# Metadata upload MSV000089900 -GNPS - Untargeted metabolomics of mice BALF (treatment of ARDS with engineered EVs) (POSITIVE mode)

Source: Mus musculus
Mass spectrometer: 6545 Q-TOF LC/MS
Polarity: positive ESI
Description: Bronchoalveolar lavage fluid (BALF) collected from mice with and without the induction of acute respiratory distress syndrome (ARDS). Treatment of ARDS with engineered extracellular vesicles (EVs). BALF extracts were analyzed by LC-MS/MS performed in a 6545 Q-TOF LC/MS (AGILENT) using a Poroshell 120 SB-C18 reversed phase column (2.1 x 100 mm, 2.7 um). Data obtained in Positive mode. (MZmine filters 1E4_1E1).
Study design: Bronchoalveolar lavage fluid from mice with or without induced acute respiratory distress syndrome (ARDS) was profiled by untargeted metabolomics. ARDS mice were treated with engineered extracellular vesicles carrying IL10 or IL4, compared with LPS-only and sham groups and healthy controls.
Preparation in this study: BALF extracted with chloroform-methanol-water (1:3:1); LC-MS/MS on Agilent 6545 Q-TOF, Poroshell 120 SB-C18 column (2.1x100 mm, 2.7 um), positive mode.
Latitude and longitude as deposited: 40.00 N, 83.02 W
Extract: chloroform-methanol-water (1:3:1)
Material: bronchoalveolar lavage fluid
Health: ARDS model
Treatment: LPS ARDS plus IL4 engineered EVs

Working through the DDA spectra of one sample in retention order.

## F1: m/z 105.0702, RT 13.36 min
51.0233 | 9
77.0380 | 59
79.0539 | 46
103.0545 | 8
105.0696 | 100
The ion is C8H9+. (p = 1.00).
Annotated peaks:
  51.0233 = C4H3+ loss of C4H6
  77.0380 = C6H5+ loss of C2H4
  79.0539 = C6H7+ loss of C2H2
  105.0696 = precursor

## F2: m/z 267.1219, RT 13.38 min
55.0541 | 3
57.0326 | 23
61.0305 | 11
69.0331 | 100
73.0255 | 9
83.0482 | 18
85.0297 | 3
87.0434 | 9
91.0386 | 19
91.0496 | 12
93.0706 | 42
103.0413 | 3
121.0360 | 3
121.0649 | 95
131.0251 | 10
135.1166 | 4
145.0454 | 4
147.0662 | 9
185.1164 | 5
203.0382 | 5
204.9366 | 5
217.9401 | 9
The ion is C14H19O5+. (p = 1.00).
Annotated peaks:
  57.0326 = C3H5O+
  69.0331 = C4H5O+
  83.0482 = C5H7O+
  87.0434 = C4H7O2+
  91.0386 = C3H7O3+
  93.0706 = C7H9+
  121.0649 = C8H9O+
  147.0662 = C6H11O4+
  185.1164 = C10H17O3+ loss of C4H2O2
Candidates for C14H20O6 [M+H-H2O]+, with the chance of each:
  Cc1ccc(C2OC(CO)C(O)C(C(O)CO)O2)cc1: 0.06
  Cc1ccc(C2OCC(O)C(C(O)C(O)CO)O2)cc1: 0.06
  other: 0.88

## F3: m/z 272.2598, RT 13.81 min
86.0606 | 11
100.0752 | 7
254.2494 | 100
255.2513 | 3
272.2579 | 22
C16H34NO2+; most likely C16H33NO2 as [M+H]+. No structure assigned. (p = 0.81).
Annotated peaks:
  86.0606 = C4H8NO+
  100.0752 = C5H10NO+
  254.2494 = C16H32NO+ loss of H2O
  272.2579 = precursor
Candidates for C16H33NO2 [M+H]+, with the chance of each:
  CCCCCCCCCCCCN1CCOC(O)C1 (in silico): 0.11
  other: 0.89

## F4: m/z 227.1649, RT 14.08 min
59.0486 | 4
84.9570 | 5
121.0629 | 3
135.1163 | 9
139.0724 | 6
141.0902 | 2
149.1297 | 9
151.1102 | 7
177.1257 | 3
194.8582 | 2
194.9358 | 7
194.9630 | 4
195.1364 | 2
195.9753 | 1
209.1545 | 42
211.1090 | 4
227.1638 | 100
The ion is C13H23O3+. (p = 0.96).
Annotated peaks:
  59.0486 = C3H7O+
  135.1163 = C10H15+ loss of C3H8O3
  141.0902 = C8H13O2+ loss of C5H10O
  209.1545 = C13H21O2+ loss of H2O
  227.1638 = precursor

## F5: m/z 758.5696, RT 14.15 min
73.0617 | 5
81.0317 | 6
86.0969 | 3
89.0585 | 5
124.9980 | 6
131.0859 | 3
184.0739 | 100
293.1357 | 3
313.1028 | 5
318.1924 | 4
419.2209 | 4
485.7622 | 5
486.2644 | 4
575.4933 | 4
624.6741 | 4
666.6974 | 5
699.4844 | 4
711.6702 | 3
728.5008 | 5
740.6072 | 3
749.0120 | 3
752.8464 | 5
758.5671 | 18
Lipid: PC 34:2 (C42H80NO8P, [M+H]+).
Annotated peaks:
  184.0739 = C5H15NO4P+
  419.2209 = C20H36O7P+
  758.5671 = precursor

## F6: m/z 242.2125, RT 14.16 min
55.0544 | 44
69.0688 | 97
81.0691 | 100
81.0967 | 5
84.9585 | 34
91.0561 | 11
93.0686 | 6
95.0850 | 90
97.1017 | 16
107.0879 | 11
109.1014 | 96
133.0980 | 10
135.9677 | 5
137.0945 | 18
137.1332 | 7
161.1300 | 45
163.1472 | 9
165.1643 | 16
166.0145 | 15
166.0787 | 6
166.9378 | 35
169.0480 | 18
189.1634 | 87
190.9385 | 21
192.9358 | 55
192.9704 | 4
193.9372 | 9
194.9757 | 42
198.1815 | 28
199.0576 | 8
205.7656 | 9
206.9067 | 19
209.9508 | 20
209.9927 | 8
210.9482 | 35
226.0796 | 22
The ion is C14H28NO2+. (p = 1.00).
Annotated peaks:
  55.0544 = C4H7+
  69.0688 = C5H9+
  81.0691 = C6H9+
  95.0850 = C7H11+
  97.1017 = C7H13+
  109.1014 = C8H13+
  137.1332 = C10H17+
  163.1472 = C12H19+ loss of C2H9NO2
  165.1643 = C12H21+ loss of C2H7NO2
  189.1634 = C14H21+ loss of 2 H2O + NH3

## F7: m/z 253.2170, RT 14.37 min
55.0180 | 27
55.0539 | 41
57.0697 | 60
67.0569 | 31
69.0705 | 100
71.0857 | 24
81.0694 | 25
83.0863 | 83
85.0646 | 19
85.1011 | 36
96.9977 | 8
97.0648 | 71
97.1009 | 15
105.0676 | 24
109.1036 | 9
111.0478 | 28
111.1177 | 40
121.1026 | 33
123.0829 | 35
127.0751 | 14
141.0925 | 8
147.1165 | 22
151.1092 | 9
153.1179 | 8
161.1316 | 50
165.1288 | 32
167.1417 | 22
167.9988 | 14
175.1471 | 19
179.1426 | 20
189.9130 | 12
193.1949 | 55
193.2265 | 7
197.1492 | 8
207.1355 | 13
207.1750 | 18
The ion is C16H29O2+. (p = 0.99).
Annotated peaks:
  55.0180 = C3H3O+
  55.0539 = C4H7+
  57.0697 = C4H9+
  69.0705 = C5H9+
  71.0857 = C5H11+
  81.0694 = C6H9+
  83.0863 = C6H11+
  85.0646 = C5H9O+
  85.1011 = C6H13+
  97.0648 = C6H9O+
  97.1009 = C7H13+
  111.1177 = C8H15+
  127.0751 = C7H11O2+
  175.1471 = C13H19+ loss of C3H10O2
  179.1426 = C12H19O+ loss of C4H10O
  193.1949 = C14H25+ loss of C2H4O2
  207.1750 = C14H23O+ loss of C2H6O

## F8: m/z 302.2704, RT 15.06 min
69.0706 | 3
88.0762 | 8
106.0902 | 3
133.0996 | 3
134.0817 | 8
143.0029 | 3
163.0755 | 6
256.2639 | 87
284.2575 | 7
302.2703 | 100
C17H36NO3+; most likely C17H35NO3 as [M+H]+. No structure assigned. Likely class: Carboxylic acids and derivatives. (p = 0.97).
Annotated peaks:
  88.0762 = C4H10NO+
  134.0817 = C5H12NO3+
  256.2639 = C16H34NO+ loss of CH2O2
  284.2575 = C17H34NO2+ loss of H2O
  302.2703 = precursor

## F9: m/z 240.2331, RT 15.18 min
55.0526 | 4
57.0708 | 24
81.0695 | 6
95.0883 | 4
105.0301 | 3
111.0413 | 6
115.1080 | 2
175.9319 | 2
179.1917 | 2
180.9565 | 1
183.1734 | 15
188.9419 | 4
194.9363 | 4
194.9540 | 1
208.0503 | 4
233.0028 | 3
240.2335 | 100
The ion is C15H30NO+. (p = 0.92).
Annotated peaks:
  57.0708 = C4H9+
  81.0695 = C6H9+
  183.1734 = C12H23O+ loss of C3H7N
  240.2335 = precursor

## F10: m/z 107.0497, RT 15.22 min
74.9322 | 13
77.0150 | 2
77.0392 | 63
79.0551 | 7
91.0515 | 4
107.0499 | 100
The ion is C7H7O+. (p = 1.00).
Annotated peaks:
  77.0392 = C6H5+ loss of CH2O
  79.0551 = C6H7+ loss of CO
  107.0499 = precursor

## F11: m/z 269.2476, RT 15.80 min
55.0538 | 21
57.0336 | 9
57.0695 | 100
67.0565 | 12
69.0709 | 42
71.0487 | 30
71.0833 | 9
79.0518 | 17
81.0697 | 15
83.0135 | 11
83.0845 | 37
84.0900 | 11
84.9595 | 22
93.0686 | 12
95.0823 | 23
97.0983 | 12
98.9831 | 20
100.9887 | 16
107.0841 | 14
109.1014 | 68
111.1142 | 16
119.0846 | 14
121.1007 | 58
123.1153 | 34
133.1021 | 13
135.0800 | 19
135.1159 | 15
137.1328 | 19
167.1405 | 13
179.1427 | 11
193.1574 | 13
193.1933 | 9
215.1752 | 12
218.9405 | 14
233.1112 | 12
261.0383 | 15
The ion is C17H33O2+. (p = 0.98).
Annotated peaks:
  55.0538 = C4H7+
  57.0336 = C3H5O+
  57.0695 = C4H9+
  69.0709 = C5H9+
  71.0487 = C4H7O+
  81.0697 = C6H9+
  83.0845 = C6H11+
  109.1014 = C8H13+
  119.0846 = C9H11+
  121.1007 = C9H13+
  133.1021 = C10H13+
  135.1159 = C10H15+
  137.1328 = C10H17+

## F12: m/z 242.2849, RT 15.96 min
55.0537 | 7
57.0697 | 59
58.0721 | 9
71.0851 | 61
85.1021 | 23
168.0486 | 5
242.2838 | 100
The ion is C16H36N+. Likely class: Organonitrogen compounds. (p = 1.00).
Annotated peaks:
  55.0537 = C4H7+
  57.0697 = C4H9+
  71.0851 = C5H11+
  85.1021 = C6H13+
  242.2838 = precursor

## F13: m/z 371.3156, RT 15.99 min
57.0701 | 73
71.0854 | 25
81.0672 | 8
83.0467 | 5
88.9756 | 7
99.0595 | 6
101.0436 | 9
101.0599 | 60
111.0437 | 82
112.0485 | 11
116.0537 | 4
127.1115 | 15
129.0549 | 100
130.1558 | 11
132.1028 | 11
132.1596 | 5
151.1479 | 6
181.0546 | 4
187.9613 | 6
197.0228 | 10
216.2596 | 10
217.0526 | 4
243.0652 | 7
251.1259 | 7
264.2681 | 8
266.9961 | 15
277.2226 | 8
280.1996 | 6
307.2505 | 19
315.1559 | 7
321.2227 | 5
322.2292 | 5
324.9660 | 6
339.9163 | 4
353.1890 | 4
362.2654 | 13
The ion is C22H43O4+. (p = 0.99).
Annotated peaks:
  57.0701 = C4H9+
  71.0854 = C5H11+
  101.0599 = C5H9O2+
  111.0437 = C6H7O2+
  127.1115 = C8H15O+
  129.0549 = C6H9O3+
  151.1479 = C11H19+

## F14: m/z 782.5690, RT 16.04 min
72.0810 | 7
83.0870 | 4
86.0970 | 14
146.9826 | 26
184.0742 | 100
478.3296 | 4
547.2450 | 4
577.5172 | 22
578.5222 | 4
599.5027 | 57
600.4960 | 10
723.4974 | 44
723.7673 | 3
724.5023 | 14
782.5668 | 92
The ion is C42H82NNaO8P+. (p = 0.97).
Annotated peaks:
  72.0810 = C4H10N+
  86.0970 = C5H12N+
  146.9826 = C2H5NaO4P+
  600.4960 = C36H67NNaO4+
  723.4974 = C39H73NaO8P+ loss of C3H9N
  782.5668 = precursor

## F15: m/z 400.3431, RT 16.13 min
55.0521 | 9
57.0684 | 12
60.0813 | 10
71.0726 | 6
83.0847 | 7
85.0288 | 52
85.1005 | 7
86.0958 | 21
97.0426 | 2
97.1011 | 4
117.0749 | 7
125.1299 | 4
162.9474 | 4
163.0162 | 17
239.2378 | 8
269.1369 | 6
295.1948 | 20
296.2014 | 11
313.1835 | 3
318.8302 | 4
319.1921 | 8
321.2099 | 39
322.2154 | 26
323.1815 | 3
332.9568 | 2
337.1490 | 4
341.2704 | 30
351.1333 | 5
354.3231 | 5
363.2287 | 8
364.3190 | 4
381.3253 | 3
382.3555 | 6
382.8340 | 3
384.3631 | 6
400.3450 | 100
Fragments are those of a acylcarnitine. Mass fits CAR 16:0, C23H45NO4, as [M+H]+.
Annotated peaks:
  60.0813 = C3H10N+
  83.0847 = C6H11+
  85.0288 = C4H5O2+
  85.1005 = C6H13+
  86.0958 = C5H12N+
  97.1011 = C7H13+
  239.2378 = C16H31O+
  341.2704 = C20H37O4+ loss of C3H9N
  364.3190 = C23H42NO2+ loss of 2 H2O
  400.3450 = precursor

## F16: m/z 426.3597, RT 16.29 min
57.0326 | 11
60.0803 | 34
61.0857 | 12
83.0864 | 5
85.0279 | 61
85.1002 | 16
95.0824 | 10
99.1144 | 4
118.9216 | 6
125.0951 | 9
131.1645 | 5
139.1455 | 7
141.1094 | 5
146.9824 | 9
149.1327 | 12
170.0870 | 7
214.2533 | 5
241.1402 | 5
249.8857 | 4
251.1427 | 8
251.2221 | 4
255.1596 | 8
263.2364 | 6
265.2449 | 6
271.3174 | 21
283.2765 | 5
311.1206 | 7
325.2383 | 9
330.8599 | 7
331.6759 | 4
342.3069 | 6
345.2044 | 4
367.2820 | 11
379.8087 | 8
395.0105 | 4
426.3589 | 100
Level 3: CAR 18:1 | C25H47NO4 | [M+H]+.
Annotated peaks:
  57.0326 = C3H5O+
  60.0803 = C3H10N+
  83.0864 = C6H11+
  85.0279 = C4H5O2+
  85.1002 = C6H13+
  125.0951 = C8H13O+
  149.1327 = C11H17+
  214.2533 = C14H32N+
  255.1596 = C14H23O4+
  263.2364 = C18H31O+
  325.2383 = C19H33O4+
  367.2820 = C22H39O4+ loss of C3H9N
  426.3589 = precursor

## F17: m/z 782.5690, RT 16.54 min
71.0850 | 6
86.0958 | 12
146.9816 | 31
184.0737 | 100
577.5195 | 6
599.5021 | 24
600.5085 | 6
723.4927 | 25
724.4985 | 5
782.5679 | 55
The ion is C42H82NNaO8P+. (p = 0.97).
Annotated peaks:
  71.0850 = C5H11+
  86.0958 = C5H12N+
  146.9816 = C2H5NaO4P+
  723.4927 = C39H73NaO8P+ loss of C3H9N
  782.5679 = precursor

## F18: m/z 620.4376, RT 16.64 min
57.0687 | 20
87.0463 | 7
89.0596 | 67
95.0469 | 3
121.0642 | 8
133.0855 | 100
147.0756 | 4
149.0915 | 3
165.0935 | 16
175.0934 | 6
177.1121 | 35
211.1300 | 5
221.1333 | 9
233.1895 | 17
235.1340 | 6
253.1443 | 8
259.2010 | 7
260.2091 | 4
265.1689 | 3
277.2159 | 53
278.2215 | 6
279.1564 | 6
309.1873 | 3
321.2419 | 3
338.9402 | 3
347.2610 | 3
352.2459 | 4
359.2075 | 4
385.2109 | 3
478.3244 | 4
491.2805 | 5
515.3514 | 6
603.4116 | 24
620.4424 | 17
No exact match. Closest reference: Nonoxynol-9, CCCCCCCCCc1ccc(OCCOCCOCCOCCOCCOCCOCCOCCOCCO)cc1 ([M+NH4]+ 634.4525), shifted by -14.0157 (-CH2). Likely C32H58O10, observed as [M+NH4]+. The formula is firmer than the structure.
Annotated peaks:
  89.0596 = C4H9O2+
  121.0642 = C8H9O+
  133.0855 = C6H13O3+
  177.1121 = C8H17O4+
  221.1333 = C17H17+
  233.1895 = C16H25O+
  277.2159 = C18H29O2+
  321.2419 = C20H33O3+
  603.4116 = C32H59O10+ loss of NH3
  620.4424 = precursor
